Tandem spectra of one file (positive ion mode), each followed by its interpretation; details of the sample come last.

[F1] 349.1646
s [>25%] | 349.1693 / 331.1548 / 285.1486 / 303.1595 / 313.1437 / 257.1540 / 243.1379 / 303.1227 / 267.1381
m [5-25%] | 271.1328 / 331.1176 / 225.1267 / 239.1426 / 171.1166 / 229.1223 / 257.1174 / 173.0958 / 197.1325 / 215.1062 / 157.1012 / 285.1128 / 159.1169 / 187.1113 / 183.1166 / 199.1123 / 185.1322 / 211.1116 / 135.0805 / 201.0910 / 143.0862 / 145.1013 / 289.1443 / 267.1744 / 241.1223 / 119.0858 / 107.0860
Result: No confident match or formula. Eluted at 346 s.

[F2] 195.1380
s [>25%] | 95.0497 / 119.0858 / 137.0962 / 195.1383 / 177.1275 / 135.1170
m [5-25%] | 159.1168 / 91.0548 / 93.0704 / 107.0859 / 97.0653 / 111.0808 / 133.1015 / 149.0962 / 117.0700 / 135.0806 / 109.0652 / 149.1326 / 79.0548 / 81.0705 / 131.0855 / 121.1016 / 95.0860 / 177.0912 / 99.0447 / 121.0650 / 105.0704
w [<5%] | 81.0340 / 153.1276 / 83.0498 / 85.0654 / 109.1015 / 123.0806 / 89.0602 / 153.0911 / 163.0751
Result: Ion formula C12H19O2+; adduct and structure open. (p = 1.00). Eluted at 425 s.
Peaks:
79.0548: C6H7+ loss of C6H12O2
81.0340: C5H5O+ loss of C7H14O
81.0705: C6H9+ loss of C6H10O2
83.0498: C5H7O+ loss of C7H12O
91.0548: C7H7+ loss of C5H12O2
93.0704: C7H9+ loss of C5H10O2
95.0497: C6H7O+ loss of C6H12O
95.0860: C7H11+ loss of C5H8O2
97.0653: C6H9O+ loss of C6H10O
99.0447: C5H7O2+ loss of C7H12
105.0704: C8H9+ loss of C4H10O2
107.0859: C8H11+ loss of C4H8O2
109.0652: C7H9O+ loss of C5H10O
111.0808: C7H11O+ loss of C5H8O
117.0700: C9H9+ loss of C3H10O2
119.0858: C9H11+ loss of C3H8O2
121.0650: C8H9O+ loss of C4H10O
121.1016: C9H13+ loss of C3H6O2
131.0855: C10H11+ loss of C2H8O2
135.0806: C9H11O+ loss of C3H8O
135.1170: C10H15+ loss of C2H4O2
137.0962: C9H13O+ loss of C3H6O
149.0962: C10H13O+ loss of C2H6O
149.1326: C11H17+ loss of CH2O2
153.1276: C10H17O+ loss of C2H2O
159.1168: C12H15+ loss of 2 H2O
177.1275: C12H17O+ loss of H2O
195.1383: C12H19O2+ (precursor)

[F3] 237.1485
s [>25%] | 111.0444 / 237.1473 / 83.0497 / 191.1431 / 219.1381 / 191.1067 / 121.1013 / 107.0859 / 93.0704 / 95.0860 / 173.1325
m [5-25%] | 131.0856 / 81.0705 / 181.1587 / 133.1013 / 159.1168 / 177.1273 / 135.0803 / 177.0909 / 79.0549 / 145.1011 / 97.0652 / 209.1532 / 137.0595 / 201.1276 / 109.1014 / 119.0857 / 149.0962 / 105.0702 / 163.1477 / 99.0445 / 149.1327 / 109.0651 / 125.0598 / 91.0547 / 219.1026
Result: Not annotated. Eluted at 443 s.

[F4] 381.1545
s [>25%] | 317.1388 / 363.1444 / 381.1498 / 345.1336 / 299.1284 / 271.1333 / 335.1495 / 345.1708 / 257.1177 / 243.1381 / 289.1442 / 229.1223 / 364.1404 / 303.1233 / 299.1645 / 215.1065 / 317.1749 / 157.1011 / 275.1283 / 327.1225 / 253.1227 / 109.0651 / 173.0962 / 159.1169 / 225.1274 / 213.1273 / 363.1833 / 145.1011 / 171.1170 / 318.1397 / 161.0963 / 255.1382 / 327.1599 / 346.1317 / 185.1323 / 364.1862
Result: Unknown. Eluted at 315 s.

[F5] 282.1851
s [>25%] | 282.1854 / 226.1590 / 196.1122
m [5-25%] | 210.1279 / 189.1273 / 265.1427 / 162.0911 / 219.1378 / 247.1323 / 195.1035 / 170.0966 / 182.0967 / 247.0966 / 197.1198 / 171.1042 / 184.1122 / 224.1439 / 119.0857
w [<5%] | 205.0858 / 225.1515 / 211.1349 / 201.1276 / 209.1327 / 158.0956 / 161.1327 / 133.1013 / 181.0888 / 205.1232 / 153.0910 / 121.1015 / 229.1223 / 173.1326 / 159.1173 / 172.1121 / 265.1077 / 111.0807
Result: Ion formula C19H24NO+; adduct and structure open. (p = 0.99). Eluted at 448 s.
Peaks:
111.0807: C7H11O+ loss of C12H13N
119.0857: C9H11+ loss of C10H13NO
121.1015: C9H13+ loss of C10H11NO
159.1173: C12H15+ loss of C7H9NO
161.1327: C12H17+ loss of C7H7NO
162.0911: C10H12NO+ loss of C9H12
170.0966: C12H12N+ loss of C7H12O
171.1042: C12H13N+•
172.1121: C12H14N+ loss of C7H10O
173.1326: C13H17+ loss of C6H7NO
182.0967: C13H12N+ loss of C6H12O
184.1122: C13H14N+ loss of C6H10O
189.1273: C13H17O+ loss of C6H7N
196.1122: C14H14N+ loss of C5H10O
197.1198: C14H15N+•
201.1276: C14H17O+ loss of C5H7N
209.1327: C16H17+ loss of C3H7NO
210.1279: C15H16N+ loss of C4H8O
224.1439: C16H18N+ loss of C3H6O
226.1590: C16H20N+ loss of C3H4O
282.1854: C19H24NO+ (precursor)

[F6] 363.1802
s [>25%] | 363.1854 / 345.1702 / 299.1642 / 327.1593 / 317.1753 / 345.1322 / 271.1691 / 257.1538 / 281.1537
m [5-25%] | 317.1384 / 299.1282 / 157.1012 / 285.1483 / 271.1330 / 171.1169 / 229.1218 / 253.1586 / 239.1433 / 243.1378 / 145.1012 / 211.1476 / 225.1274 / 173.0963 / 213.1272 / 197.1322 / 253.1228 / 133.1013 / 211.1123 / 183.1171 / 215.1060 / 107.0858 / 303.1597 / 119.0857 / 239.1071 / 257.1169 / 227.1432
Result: Unknown. Eluted at 379 s.

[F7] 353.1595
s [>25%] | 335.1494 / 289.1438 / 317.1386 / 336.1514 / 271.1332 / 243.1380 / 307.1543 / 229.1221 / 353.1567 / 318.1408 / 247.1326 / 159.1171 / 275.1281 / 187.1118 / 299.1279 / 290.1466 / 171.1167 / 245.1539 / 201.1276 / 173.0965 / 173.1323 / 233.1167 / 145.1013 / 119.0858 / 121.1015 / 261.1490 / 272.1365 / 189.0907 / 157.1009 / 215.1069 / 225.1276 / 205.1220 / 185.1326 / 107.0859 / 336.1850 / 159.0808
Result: No annotation. Eluted at 357 s.

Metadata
Source given for the study: environmental samples
MS platform: Q Exactive
Preparation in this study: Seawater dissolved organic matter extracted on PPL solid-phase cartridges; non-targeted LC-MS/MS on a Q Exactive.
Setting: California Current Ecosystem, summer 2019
Extract: PPL solid-phase extraction
Material: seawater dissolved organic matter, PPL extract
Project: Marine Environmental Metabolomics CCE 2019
